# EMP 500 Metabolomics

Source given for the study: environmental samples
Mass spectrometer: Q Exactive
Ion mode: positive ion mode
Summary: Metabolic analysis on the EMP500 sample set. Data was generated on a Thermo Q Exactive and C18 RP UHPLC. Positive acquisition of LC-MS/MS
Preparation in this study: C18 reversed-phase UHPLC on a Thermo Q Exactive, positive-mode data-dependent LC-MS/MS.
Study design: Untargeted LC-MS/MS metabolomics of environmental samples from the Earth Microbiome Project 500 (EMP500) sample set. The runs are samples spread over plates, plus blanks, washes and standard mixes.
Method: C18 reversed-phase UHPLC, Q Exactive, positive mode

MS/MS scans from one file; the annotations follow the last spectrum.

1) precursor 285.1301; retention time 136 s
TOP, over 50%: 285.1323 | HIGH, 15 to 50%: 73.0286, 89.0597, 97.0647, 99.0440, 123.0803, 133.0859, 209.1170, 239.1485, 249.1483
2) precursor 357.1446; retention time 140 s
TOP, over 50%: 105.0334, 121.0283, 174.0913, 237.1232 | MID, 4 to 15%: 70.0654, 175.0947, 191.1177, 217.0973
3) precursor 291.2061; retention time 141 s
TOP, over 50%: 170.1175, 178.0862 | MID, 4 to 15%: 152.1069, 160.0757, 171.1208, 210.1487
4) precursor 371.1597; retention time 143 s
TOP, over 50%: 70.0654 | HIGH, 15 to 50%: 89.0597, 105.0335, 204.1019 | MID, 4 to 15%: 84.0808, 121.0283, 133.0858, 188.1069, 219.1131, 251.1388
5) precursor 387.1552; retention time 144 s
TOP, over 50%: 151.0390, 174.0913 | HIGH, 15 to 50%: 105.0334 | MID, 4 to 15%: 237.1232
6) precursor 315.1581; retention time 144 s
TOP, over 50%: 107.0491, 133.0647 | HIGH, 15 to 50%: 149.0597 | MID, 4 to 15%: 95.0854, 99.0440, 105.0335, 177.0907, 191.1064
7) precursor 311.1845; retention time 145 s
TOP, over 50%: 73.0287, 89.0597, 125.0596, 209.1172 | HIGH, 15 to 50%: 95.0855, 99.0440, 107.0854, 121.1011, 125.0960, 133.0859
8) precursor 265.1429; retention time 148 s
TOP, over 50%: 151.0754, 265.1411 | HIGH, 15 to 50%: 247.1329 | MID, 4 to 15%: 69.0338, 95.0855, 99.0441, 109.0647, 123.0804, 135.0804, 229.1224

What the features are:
1 (285.1301): The ion is C12H22NaO6+. This ion alone may not settle the call.
Peak assignments: 73.0286 C3H5O2+; 89.0597 C4H9O2+ (C8H13NaO4 lost); 97.0647 C6H9O+ (C6H13NaO5 lost); 99.0440 C5H7O2+ (C7H15NaO4 lost); 123.0803 C8H11O+ (C4H11NaO5 lost); 133.0859 C6H13O3+ (C6H9NaO3 lost); 209.1170 C12H17O3+ (H5NaO3 lost); 285.1323 C12H22NaO6+ (precursor)
2 (357.1446): Likely formula C19H20N2O5 ([M+H]+, ion C19H21N2O5+). Likely class: Benzene and substituted derivatives.
Candidates for C19H20N2O5 [M+H]+, with the chance of each: O=C(NCCCC(NC(=O)c1ccc(O)cc1)C(=O)O)c1ccccc1 (in silico): 7%; O=C(NCCCC(NC(=O)c1ccccc1)C(=O)O)c1ccc(O)cc1 (in silico): 5%; O=C(NCCCC(NC(=O)c1ccccc1O)C(=O)O)c1ccccc1 (in silico): 4%; none of these: 84%
Peak assignments: 70.0654 C4H8N+; 105.0334 C7H5O+; 121.0283 C7H5O2+; 174.0913 C11H12NO+ (C8H9NO4 lost); 191.1177 C11H15N2O+ (C8H6O4 lost); 217.0973 C12H13N2O2+ (C7H8O3 lost); 237.1232 C12H17N2O3+ (C7H4O2 lost)
3 (291.2061): Tentative composition C17H27N2O2+. (p = 0.81).
Peak assignments: 152.1069 C9H14NO+ (C8H13NO lost); 160.0757 C10H10NO+ (C7H17NO lost); 170.1175 C9H16NO2+ (C8H11N lost); 178.0862 C10H12NO2+ (C7H15N lost); 210.1487 C12H20NO2+ (C5H7N lost)
4 (371.1597): Likely formula C20H22N2O5 ([M+H]+, ion C20H23N2O5+). (p = 0.92).
Peak assignments: 70.0654 C4H8N+; 84.0808 C5H10N+; 105.0335 C7H5O+; 121.0283 C7H5O2+; 188.1069 C12H14NO+ (C8H9NO4 lost); 204.1019 C12H14NO2+ (C8H9NO3 lost); 219.1131 C12H15N2O2+ (C8H8O3 lost); 251.1388 C13H19N2O3+ (C7H4O2 lost)
5 (387.1552): Likely formula C20H22N2O6 ([M+H]+, ion C20H23N2O6+). (p = 1.00).
Peak assignments: 105.0334 C7H5O+; 151.0390 C8H7O3+; 174.0913 C11H12NO+; 237.1232 C12H17N2O3+ (C8H6O3 lost)
6 (315.1581): Level 3: C19H22O4 | [M+H]+ | Platyphyllonol or isomer | O=C(CCc1ccc(O)cc1)CC(O)CCc1ccc(O)cc1.
Peak assignments: 107.0491 C7H7O+; 133.0647 C9H9O+ (C10H14O3 lost)
7 (311.1845): The ion is C17H27O5+.
Peak assignments: 73.0287 C3H5O2+; 95.0855 C7H11+; 99.0440 C5H7O2+; 107.0854 C8H11+; 121.1011 C9H13+ (C8H14O5 lost); 125.0596 C7H9O2+ (C10H18O3 lost); 125.0960 C8H13O+ (C9H14O4 lost); 209.1172 C12H17O3+ (C5H10O2 lost)
8 (265.1429): No confident match or formula.
